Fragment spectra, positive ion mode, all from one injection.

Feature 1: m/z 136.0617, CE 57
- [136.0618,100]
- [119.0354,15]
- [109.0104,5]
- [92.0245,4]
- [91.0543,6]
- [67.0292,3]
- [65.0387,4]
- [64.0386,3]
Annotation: Ion formula C5H6N5+; adduct and structure open. Class: Imidazopyrimidines. Estimated probability 1.00. It comes off at 5.0 min.
Peaks: 67.0292: C3H3N2+ (loss of C2H3N3); 92.0245: C4H2N3+ (loss of CH4N2); 119.0354: C5H3N4+ (loss of NH3); 136.0618: C5H6N5+ (precursor)

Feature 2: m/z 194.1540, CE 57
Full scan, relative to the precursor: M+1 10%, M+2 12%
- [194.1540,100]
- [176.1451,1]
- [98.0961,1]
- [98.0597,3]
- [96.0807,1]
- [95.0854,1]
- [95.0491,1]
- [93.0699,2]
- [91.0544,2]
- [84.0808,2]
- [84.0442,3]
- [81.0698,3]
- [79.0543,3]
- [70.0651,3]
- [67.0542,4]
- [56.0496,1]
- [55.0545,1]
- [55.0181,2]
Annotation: Likely formula C12H19NO ([M+H]+, ion C12H20NO+). Estimated probability 0.86. It comes off at 5.1 min.
Ranked candidates for C12H19NO [M+H]+: 1-azatricyclo[7.3.1.05,13]tridecan-2-one, O=C1CCC2CCCC3CCCN1C32: 15%; 4-methyl-9-azatricyclo[7.3.0.03,5]dodecan-8-one, CC1C2CCC(=O)N3CCCC3CC12: 6%; C=CCC1CCCC(=O)N2CCCC12: 5%; none of these: 74%
Peaks: 55.0181: C3H3O+; 55.0545: C4H7+; 56.0496: C3H6N+; 67.0542: C5H7+; 70.0651: C4H8N+; 79.0543: C6H7+; 81.0698: C6H9+; 84.0442: C4H6NO+; 84.0808: C5H10N+; 91.0544: C7H7+; 93.0699: C7H9+; 95.0491: C6H7O+ (loss of C6H13N); 95.0854: C7H11+ (loss of C5H9NO); 96.0807: C6H10N+ (loss of C6H10O); 98.0597: C5H8NO+ (loss of C7H12); 98.0961: C6H12N+ (loss of C6H8O); 194.1540: C12H20NO+ (precursor)

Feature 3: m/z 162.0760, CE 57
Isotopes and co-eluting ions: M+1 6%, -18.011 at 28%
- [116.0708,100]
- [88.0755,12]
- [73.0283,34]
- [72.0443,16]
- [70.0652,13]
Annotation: Likely formula C6H11NO4 ([M+H]+, ion C6H12NO4+). Class: Carboxylic acids and derivatives. Estimated probability 0.90. It comes off at 5.0 min.
Peaks: 70.0652: C4H8N+ (loss of C2H4O4); 72.0443: C3H6NO+ (loss of C3H6O3); 73.0283: C3H5O2+ (loss of C3H7NO2); 88.0755: C4H10NO+ (loss of C2H2O3); 116.0708: C5H10NO2+ (loss of CH2O2)

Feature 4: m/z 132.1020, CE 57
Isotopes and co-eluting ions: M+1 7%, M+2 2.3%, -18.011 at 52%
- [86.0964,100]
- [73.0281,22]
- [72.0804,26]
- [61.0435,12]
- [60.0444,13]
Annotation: Likely formula C6H13NO2 ([M+H]+, ion C6H14NO2+). Class: Carboxylic acids and derivatives. Estimated probability 0.78. It comes off at 5.1 min.
Ranked candidates for C6H13NO2 [M+H]+: Leucine, CC(C)CC(N)C(=O)O: 36%; none of these: 64%
Peaks: 60.0444: C2H6NO+ (loss of C4H8O); 72.0804: C4H10N+ (loss of C2H4O2); 73.0281: C3H5O2+ (loss of C3H9N); 86.0964: C5H12N+ (loss of CH2O2)

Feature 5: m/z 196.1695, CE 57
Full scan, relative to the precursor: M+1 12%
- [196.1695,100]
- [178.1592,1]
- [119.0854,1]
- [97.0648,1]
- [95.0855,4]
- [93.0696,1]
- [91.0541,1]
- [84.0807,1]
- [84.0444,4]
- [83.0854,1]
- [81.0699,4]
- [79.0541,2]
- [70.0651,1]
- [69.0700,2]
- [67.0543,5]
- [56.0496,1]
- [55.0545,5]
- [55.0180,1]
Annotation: Likely formula C12H21NO ([M+H]+, ion C12H22NO+). Estimated probability 0.75. It comes off at 5.0 min.
Ranked candidates for C12H21NO [M+H]+: 5-[(E)-oct-1-enyl]pyrrolidin-2-one, CCCCCCC=CC1CCC(=O)N1: 17%; none of these: 83%
Peaks: 55.0180: C3H3O+; 55.0545: C4H7+; 56.0496: C3H6N+; 67.0543: C5H7+; 69.0700: C5H9+; 70.0651: C4H8N+; 79.0541: C6H7+; 81.0699: C6H9+; 83.0854: C6H11+; 84.0444: C4H6NO+; 84.0807: C5H10N+; 91.0541: C7H7+; 93.0696: C7H9+; 95.0855: C7H11+; 97.0648: C6H9O+ (loss of C6H13N); 119.0854: C9H11+ (loss of C3H11NO); 178.1592: C12H20N+ (loss of H2O); 196.1695: C12H22NO+ (precursor)

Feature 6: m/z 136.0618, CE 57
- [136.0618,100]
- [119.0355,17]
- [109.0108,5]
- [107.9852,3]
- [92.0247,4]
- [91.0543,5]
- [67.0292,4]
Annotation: Ion formula C5H6N5+; adduct and structure open. Class: Imidazopyrimidines. Estimated probability 1.00. It comes off at 4.9 min.
Peaks: 67.0292: C3H3N2+ (loss of C2H3N3); 92.0247: C4H2N3+ (loss of CH4N2); 119.0355: C5H3N4+ (loss of NH3); 136.0618: C5H6N5+ (precursor)

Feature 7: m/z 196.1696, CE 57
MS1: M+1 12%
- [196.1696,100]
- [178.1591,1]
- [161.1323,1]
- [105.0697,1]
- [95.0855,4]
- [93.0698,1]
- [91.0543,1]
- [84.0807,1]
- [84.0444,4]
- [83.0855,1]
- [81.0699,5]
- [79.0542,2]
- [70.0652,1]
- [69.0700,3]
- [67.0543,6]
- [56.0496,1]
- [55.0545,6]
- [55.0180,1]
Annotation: Likely formula C12H21NO ([M+H]+, ion C12H22NO+). Estimated probability 0.75. It comes off at 5.1 min.
Ranked candidates for C12H21NO [M+H]+: 5-[(E)-oct-1-enyl]pyrrolidin-2-one, CCCCCCC=CC1CCC(=O)N1: 16%; none of these: 84%
Peaks: 55.0180: C3H3O+; 55.0545: C4H7+; 56.0496: C3H6N+; 67.0543: C5H7+; 69.0700: C5H9+; 70.0652: C4H8N+; 79.0542: C6H7+; 81.0699: C6H9+; 83.0855: C6H11+; 84.0444: C4H6NO+; 84.0807: C5H10N+; 91.0543: C7H7+; 93.0698: C7H9+; 95.0855: C7H11+; 105.0697: C8H9+ (loss of C4H13NO); 161.1323: C12H17+ (loss of H2O + NH3); 178.1591: C12H20N+ (loss of H2O); 196.1696: C12H22NO+ (precursor)

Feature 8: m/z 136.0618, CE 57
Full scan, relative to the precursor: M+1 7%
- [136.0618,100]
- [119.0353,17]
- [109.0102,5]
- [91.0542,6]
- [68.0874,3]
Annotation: Ion formula C5H6N5+; adduct and structure open. Estimated probability 1.00. It comes off at 5.1 min.
Peaks: 119.0353: C5H3N4+ (loss of NH3); 136.0618: C5H6N5+ (precursor)

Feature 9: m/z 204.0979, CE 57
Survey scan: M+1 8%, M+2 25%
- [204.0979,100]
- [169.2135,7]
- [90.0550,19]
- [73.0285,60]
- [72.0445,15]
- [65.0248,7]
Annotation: Ion formula C7H14N3O4+; adduct and structure open. Estimated probability 0.91. It comes off at 5.0 min.
Peaks: 72.0445: C3H6NO+; 73.0285: C3H5O2+; 90.0550: C3H8NO2+; 204.0979: C7H14N3O4+ (precursor)

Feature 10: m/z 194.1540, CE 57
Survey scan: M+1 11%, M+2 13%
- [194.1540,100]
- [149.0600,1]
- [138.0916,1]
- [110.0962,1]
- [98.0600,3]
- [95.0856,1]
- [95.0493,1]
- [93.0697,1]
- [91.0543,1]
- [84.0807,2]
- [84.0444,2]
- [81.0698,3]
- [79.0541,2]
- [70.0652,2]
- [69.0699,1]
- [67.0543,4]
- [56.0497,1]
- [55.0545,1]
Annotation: Likely formula C12H19NO ([M+H]+, ion C12H20NO+). Estimated probability 0.85. It comes off at 4.9 min.
Ranked candidates for C12H19NO [M+H]+: 1-azatricyclo[7.3.1.05,13]tridecan-2-one, O=C1CCC2CCCC3CCCN1C32: 15%; 4-methyl-9-azatricyclo[7.3.0.03,5]dodecan-8-one, CC1C2CCC(=O)N3CCCC3CC12: 6%; C=CCC1CCCC(=O)N2CCCC12: 5%; none of these: 74%
Peaks: 55.0545: C4H7+; 56.0497: C3H6N+; 67.0543: C5H7+; 69.0699: C5H9+; 70.0652: C4H8N+; 79.0541: C6H7+; 81.0698: C6H9+; 84.0444: C4H6NO+; 84.0807: C5H10N+; 91.0543: C7H7+; 93.0697: C7H9+; 95.0493: C6H7O+ (loss of C6H13N); 95.0856: C7H11+ (loss of C5H9NO); 98.0600: C5H8NO+ (loss of C7H12); 110.0962: C7H12N+ (loss of C5H8O); 138.0916: C8H12NO+ (loss of C4H8); 194.1540: C12H20NO+ (precursor)

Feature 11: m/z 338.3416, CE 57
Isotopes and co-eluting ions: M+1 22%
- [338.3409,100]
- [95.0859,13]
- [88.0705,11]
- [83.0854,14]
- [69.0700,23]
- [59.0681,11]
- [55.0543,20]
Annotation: Ion formula C22H44NO+; adduct and structure open. Estimated probability 1.00. It comes off at 4.9 min.
Peaks: 55.0543: C4H7+; 69.0700: C5H9+; 83.0854: C6H11+; 95.0859: C7H11+; 338.3409: C22H44NO+ (precursor)

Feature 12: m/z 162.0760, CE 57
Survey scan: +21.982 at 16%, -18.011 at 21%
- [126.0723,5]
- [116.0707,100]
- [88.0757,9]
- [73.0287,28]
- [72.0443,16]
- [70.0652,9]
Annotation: Likely formula C6H11NO4 ([M+H]+, ion C6H12NO4+). Class: Carboxylic acids and derivatives. Estimated probability 0.90. It comes off at 4.9 min.
Peaks: 70.0652: C4H8N+ (loss of C2H4O4); 72.0443: C3H6NO+ (loss of C3H6O3); 73.0287: C3H5O2+ (loss of C3H7NO2); 88.0757: C4H10NO+ (loss of C2H2O3); 116.0707: C5H10NO2+ (loss of CH2O2)

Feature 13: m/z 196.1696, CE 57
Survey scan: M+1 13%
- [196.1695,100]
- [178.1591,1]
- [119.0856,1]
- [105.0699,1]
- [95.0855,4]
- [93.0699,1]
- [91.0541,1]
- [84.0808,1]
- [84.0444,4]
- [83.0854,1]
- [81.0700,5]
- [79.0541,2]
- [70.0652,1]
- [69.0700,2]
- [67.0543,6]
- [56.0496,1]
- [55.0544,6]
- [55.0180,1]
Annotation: Ion formula C12H22NO+; adduct and structure open. Estimated probability 1.00. It comes off at 4.9 min.
Peaks: 55.0180: C3H3O+; 55.0544: C4H7+; 56.0496: C3H6N+; 67.0543: C5H7+; 69.0700: C5H9+; 70.0652: C4H8N+; 79.0541: C6H7+; 81.0700: C6H9+; 83.0854: C6H11+; 84.0444: C4H6NO+; 84.0808: C5H10N+; 91.0541: C7H7+; 93.0699: C7H9+; 95.0855: C7H11+; 105.0699: C8H9+ (loss of C4H13NO); 119.0856: C9H11+ (loss of C3H11NO); 178.1591: C12H20N+ (loss of H2O); 196.1695: C12H22NO+ (precursor)

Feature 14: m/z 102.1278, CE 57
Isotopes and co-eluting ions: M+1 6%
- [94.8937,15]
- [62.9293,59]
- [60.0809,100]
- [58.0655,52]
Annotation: Ion formula C6H16N+; adduct and structure open. Class: Organonitrogen compounds. Estimated probability 1.00. It comes off at 5.1 min.
Peaks: 58.0655: C3H8N+ (loss of C3H8); 60.0809: C3H10N+ (loss of C3H6)

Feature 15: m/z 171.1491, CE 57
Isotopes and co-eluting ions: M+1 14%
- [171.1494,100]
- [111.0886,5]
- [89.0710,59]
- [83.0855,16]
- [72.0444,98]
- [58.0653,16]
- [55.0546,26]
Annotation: Likely formula C9H18N2O ([M+H]+, ion C9H19N2O+). Estimated probability 0.90. It comes off at 5.0 min.
Ranked candidates for C9H18N2O [M+H]+: 3-Cyclohexyl-1,1-dimethylurea, CN(C)C(=O)NC1CCCCC1: 28%; none of these: 72%
Peaks: 55.0546: C4H7+; 58.0653: C3H8N+; 72.0444: C3H6NO+ (loss of C6H13N); 83.0855: C6H11+ (loss of C3H8N2O); 89.0710: C3H9N2O+ (loss of C6H10); 171.1494: C9H19N2O+ (precursor)

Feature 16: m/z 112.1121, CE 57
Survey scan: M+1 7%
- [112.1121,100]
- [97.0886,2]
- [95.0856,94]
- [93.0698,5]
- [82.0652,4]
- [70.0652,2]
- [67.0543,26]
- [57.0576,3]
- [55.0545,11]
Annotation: Ion formula C7H14N+; adduct and structure open. Estimated probability 1.00. It comes off at 4.9 min.
Peaks: 55.0545: C4H7+ (loss of C3H7N); 67.0543: C5H7+ (loss of C2H7N); 95.0856: C7H11+ (loss of NH3); 112.1121: C7H14N+ (precursor)

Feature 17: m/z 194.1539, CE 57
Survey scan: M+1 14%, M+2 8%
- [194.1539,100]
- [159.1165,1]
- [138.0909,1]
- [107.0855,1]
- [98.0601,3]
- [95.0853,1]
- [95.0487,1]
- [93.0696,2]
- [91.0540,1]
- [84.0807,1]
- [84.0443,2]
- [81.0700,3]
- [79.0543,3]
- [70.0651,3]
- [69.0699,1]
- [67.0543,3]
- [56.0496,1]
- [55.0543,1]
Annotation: Likely formula C12H19NO ([M+H]+, ion C12H20NO+). Estimated probability 0.86. It comes off at 5.0 min.
Ranked candidates for C12H19NO [M+H]+: 1-azatricyclo[7.3.1.05,13]tridecan-2-one, O=C1CCC2CCCC3CCCN1C32: 15%; 4-methyl-9-azatricyclo[7.3.0.03,5]dodecan-8-one, CC1C2CCC(=O)N3CCCC3CC12: 6%; C=CCC1CCCC(=O)N2CCCC12: 5%; none of these: 74%
Peaks: 55.0543: C4H7+; 56.0496: C3H6N+; 67.0543: C5H7+; 69.0699: C5H9+; 70.0651: C4H8N+; 79.0543: C6H7+; 81.0700: C6H9+; 84.0443: C4H6NO+; 84.0807: C5H10N+; 91.0540: C7H7+; 93.0696: C7H9+; 95.0487: C6H7O+ (loss of C6H13N); 95.0853: C7H11+ (loss of C5H9NO); 98.0601: C5H8NO+ (loss of C7H12); 107.0855: C8H11+ (loss of C4H9NO); 138.0909: C8H12NO+ (loss of C4H8); 159.1165: C12H15+ (loss of H2O + NH3); 194.1539: C12H20NO+ (precursor)

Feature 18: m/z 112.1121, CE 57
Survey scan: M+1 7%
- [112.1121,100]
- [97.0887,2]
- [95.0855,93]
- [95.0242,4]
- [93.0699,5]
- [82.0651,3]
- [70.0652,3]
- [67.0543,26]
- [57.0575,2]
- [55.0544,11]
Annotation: Ion formula C7H14N+; adduct and structure open. Estimated probability 1.00. It comes off at 5.0 min.
Peaks: 55.0544: C4H7+ (loss of C3H7N); 67.0543: C5H7+ (loss of C2H7N); 95.0855: C7H11+ (loss of NH3); 112.1121: C7H14N+ (precursor)

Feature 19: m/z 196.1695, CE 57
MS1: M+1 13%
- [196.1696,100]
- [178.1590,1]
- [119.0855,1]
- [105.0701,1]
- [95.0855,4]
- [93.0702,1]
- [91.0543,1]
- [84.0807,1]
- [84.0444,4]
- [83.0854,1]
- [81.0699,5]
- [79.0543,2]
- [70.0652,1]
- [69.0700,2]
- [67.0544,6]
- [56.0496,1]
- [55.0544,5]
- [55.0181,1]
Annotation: Likely formula C12H21NO ([M+H]+, ion C12H22NO+). Estimated probability 0.75. It comes off at 4.8 min.
Ranked candidates for C12H21NO [M+H]+: 5-[(E)-oct-1-enyl]pyrrolidin-2-one, CCCCCCC=CC1CCC(=O)N1: 16%; none of these: 84%
Peaks: 55.0181: C3H3O+; 55.0544: C4H7+; 56.0496: C3H6N+; 67.0544: C5H7+; 69.0700: C5H9+; 70.0652: C4H8N+; 79.0543: C6H7+; 81.0699: C6H9+; 83.0854: C6H11+; 84.0444: C4H6NO+; 84.0807: C5H10N+; 91.0543: C7H7+; 93.0702: C7H9+; 95.0855: C7H11+; 105.0701: C8H9+ (loss of C4H13NO); 119.0855: C9H11+ (loss of C3H11NO); 178.1590: C12H20N+ (loss of H2O); 196.1696: C12H22NO+ (precursor)

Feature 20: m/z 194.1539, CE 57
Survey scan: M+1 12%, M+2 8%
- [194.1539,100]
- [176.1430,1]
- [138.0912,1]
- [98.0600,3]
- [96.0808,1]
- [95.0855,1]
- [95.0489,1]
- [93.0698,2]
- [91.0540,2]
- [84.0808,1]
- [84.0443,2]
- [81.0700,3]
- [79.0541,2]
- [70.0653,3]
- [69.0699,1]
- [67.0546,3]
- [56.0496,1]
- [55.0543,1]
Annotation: Likely formula C12H19NO ([M+H]+, ion C12H20NO+). Estimated probability 0.86. It comes off at 4.9 min.
Ranked candidates for C12H19NO [M+H]+: 1-azatricyclo[7.3.1.05,13]tridecan-2-one, O=C1CCC2CCCC3CCCN1C32: 15%; 4-methyl-9-azatricyclo[7.3.0.03,5]dodecan-8-one, CC1C2CCC(=O)N3CCCC3CC12: 6%; C=CCC1CCCC(=O)N2CCCC12: 5%; none of these: 74%
Peaks: 55.0543: C4H7+; 56.0496: C3H6N+; 67.0546: C5H7+; 69.0699: C5H9+; 70.0653: C4H8N+; 79.0541: C6H7+; 81.0700: C6H9+; 84.0443: C4H6NO+; 84.0808: C5H10N+; 91.0540: C7H7+; 93.0698: C7H9+; 95.0489: C6H7O+ (loss of C6H13N); 95.0855: C7H11+ (loss of C5H9NO); 96.0808: C6H10N+ (loss of C6H10O); 98.0600: C5H8NO+ (loss of C7H12); 138.0912: C8H12NO+ (loss of C4H8); 176.1430: C12H18N+ (loss of H2O); 194.1539: C12H20NO+ (precursor)

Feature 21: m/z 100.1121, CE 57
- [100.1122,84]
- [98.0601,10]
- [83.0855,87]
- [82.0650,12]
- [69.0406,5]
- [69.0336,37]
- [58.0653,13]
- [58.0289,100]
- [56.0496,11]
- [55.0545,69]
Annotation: Putatively Cyclohexylamine (C6H13N, [M+H]+): NC1CCCCC1 Isomers are not excluded. Belongs to Organic nitrogen compounds > Organonitrogen compounds. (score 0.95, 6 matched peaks). It comes off at 5.0 min.
Peaks: 55.0545: C4H7+ (loss of C2H7N); 83.0855: C6H11+ (loss of NH3); 100.1122: C6H14N+ (precursor)

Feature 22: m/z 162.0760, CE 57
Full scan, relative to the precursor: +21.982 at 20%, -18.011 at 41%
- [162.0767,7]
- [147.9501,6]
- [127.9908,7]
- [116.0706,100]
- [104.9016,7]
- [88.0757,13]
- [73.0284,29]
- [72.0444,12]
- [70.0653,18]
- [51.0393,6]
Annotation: Likely formula C6H11NO4 ([M+H]+, ion C6H12NO4+). Class: Carboxylic acids and derivatives. Estimated probability 0.90. It comes off at 5.1 min.
Peaks: 70.0653: C4H8N+ (loss of C2H4O4); 72.0444: C3H6NO+ (loss of C3H6O3); 73.0284: C3H5O2+ (loss of C3H7NO2); 88.0757: C4H10NO+ (loss of C2H2O3); 116.0706: C5H10NO2+ (loss of CH2O2); 162.0767: C6H12NO4+ (precursor)

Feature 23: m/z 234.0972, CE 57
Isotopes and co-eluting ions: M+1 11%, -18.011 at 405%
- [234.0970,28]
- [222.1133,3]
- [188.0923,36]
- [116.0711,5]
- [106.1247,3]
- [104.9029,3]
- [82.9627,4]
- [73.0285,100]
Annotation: Ion formula C9H16NO6+; adduct and structure open. Class: Carboxylic acids and derivatives. Estimated probability 0.99. It comes off at 4.9 min.
Ranked candidates for C9H15NO6 [M+H]+: 2-[bis(2-formyloxyethyl)amino]ethyl formate, O=COCCN(CCOC=O)CCOC=O: 42%; 3-[bis(2-formyloxyethyl)amino]propanoic acid, O=COCCN(CCOC=O)CCC(=O)O: 5%; 3-[bis(2-carboxyethyl)amino]propanoic acid, O=C(O)CCN(CCC(=O)O)CCC(=O)O: 4%; none of these: 49%
Peaks: 73.0285: C3H5O2+; 116.0711: C5H10NO2+; 188.0923: C8H14NO4+ (loss of CH2O2); 234.0970: C9H16NO6+ (precursor)

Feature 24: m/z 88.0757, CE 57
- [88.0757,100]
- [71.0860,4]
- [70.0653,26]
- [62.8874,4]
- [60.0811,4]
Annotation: Likely formula C4H9NO ([M+H]+, ion C4H10NO+). Estimated probability 0.96. It comes off at 4.9 min.
Ranked candidates for C4H9NO [M+H]+: Morpholine, C1COCCN1: 9%; 2-(1-Aziridinyl)ethanol, OCCN1CC1: 8%; Isobutyramide, CC(C)C(N)=O: 5%; none of these: 78%
Peaks: 60.0811: C3H10N+ (loss of CO); 70.0653: C4H8N+ (loss of H2O); 88.0757: C4H10NO+ (precursor)

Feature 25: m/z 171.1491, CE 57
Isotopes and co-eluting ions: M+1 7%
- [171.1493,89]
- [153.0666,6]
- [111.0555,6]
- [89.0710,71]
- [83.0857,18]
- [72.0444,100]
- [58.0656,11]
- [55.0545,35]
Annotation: Likely formula C9H18N2O ([M+H]+, ion C9H19N2O+). Estimated probability 0.89. It comes off at 4.9 min.
Ranked candidates for C9H18N2O [M+H]+: 3-Cyclohexyl-1,1-dimethylurea, CN(C)C(=O)NC1CCCCC1: 28%; none of these: 72%
Peaks: 55.0545: C4H7+; 58.0656: C3H8N+; 72.0444: C3H6NO+ (loss of C6H13N); 83.0857: C6H11+ (loss of C3H8N2O); 89.0710: C3H9N2O+ (loss of C6H10); 171.1493: C9H19N2O+ (precursor)

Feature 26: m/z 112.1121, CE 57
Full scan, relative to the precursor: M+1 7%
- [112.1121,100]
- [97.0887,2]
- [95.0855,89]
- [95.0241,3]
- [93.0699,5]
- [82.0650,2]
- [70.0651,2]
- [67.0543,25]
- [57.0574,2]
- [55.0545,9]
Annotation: Ion formula C7H14N+; adduct and structure open. Estimated probability 1.00. It comes off at 5.0 min.
Peaks: 55.0545: C4H7+ (loss of C3H7N); 67.0543: C5H7+ (loss of C2H7N); 95.0855: C7H11+ (loss of NH3); 112.1121: C7H14N+ (precursor)

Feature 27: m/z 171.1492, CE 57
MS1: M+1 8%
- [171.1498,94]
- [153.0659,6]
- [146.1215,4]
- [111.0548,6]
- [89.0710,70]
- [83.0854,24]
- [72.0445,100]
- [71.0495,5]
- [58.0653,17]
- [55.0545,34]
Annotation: Likely formula C9H18N2O ([M+H]+, ion C9H19N2O+). Estimated probability 0.88. It comes off at 4.9 min.
Ranked candidates for C9H18N2O [M+H]+: 3-Cyclohexyl-1,1-dimethylurea, CN(C)C(=O)NC1CCCCC1: 27%; none of these: 73%
Peaks: 55.0545: C4H7+; 58.0653: C3H8N+; 71.0495: C4H7O+; 72.0445: C3H6NO+ (loss of C6H13N); 83.0854: C6H11+ (loss of C3H8N2O); 89.0710: C3H9N2O+ (loss of C6H10); 171.1498: C9H19N2O+ (precursor)

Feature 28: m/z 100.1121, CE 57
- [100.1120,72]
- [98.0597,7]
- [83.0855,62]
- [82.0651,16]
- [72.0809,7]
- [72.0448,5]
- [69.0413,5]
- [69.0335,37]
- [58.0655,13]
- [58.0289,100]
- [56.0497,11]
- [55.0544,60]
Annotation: [M+H]+ of Cyclohexylamine (C6H13N); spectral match. NC1CCCCC1 Regioisomers cannot be ruled out by MS2. Compound class: Organic nitrogen compounds > Organonitrogen compounds. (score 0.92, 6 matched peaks). It comes off at 4.9 min.
Peaks: 55.0544: C4H7+ (loss of C2H7N); 83.0855: C6H11+ (loss of NH3); 100.1120: C6H14N+ (precursor)

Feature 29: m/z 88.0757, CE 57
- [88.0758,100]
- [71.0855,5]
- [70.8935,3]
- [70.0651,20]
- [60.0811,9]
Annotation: Ion formula C4H10NO+; adduct and structure open. Estimated probability 1.00. It comes off at 5.1 min.
Peaks: 60.0811: C3H10N+ (loss of CO); 70.0651: C4H8N+ (loss of H2O); 88.0758: C4H10NO+ (precursor)

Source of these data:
Instrument: Thermo Q Exactive HF hybrid Orbitrap
Sample: run type: blank
Project: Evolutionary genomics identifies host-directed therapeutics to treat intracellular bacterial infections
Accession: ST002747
